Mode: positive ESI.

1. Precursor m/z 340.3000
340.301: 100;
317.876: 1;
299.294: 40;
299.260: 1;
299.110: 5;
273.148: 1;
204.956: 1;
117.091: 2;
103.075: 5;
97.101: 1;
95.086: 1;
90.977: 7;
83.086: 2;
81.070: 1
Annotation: No confident match or formula. tR 13.1 min.

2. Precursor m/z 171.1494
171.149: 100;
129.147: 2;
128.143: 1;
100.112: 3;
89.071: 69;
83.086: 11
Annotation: Ion C9H19N2O+, likely [M+H]+ of C9H18N2O; structure open. (p = 0.93). tR 13.0 min.
Possible structures for C9H18N2O [M+H]+ (probability): 2-amino-N-cyclohexylpropanamide, CC(N)C(=O)NC1CCCCC1, p=8%; 2-(methylamino)-N-(1-methylcyclopentyl)acetamide, CNCC(=O)NC1(C)CCCC1, p=4%; 1-Cyclohexyl-3-ethylurea, CCNC(=O)NC1CCCCC1, p=4%; not listed, p=84%
Peak formulas, by exact mass: m/z 83.086 C6H11+ (C3H8N2O lost); m/z 89.071 C3H9N2O+ (C6H10 lost); m/z 100.112 C6H14N+ (C3H5NO lost); m/z 171.149 precursor

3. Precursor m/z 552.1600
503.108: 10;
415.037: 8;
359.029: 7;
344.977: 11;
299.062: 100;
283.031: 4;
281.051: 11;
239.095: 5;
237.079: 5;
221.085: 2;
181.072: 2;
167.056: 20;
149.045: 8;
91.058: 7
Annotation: Unknown. tR 13.0 min.

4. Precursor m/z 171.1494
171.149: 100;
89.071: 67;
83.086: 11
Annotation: Ion C9H19N2O+, likely [M+H]+ of C9H18N2O; structure open. (p = 0.94). tR 12.9 min.
Possible structures for C9H18N2O [M+H]+ (probability): 2-amino-N-cyclohexylpropanamide, CC(N)C(=O)NC1CCCCC1, p=8%; 2-(methylamino)-N-(1-methylcyclopentyl)acetamide, CNCC(=O)NC1(C)CCCC1, p=4%; 1-Cyclohexyl-3-ethylurea, CCNC(=O)NC1CCCCC1, p=4%; not listed, p=84%
Peak formulas, by exact mass: m/z 83.086 C6H11+ (C3H8N2O lost); m/z 89.071 C3H9N2O+ (C6H10 lost); m/z 171.149 precursor

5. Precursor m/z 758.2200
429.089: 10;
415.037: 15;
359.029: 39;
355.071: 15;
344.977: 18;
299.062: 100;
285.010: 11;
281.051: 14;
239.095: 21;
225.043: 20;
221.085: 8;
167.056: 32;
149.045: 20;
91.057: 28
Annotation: No annotation. tR 13.0 min.

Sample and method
Source given for the study: environmental samples
MS platform: Q Exactive
Study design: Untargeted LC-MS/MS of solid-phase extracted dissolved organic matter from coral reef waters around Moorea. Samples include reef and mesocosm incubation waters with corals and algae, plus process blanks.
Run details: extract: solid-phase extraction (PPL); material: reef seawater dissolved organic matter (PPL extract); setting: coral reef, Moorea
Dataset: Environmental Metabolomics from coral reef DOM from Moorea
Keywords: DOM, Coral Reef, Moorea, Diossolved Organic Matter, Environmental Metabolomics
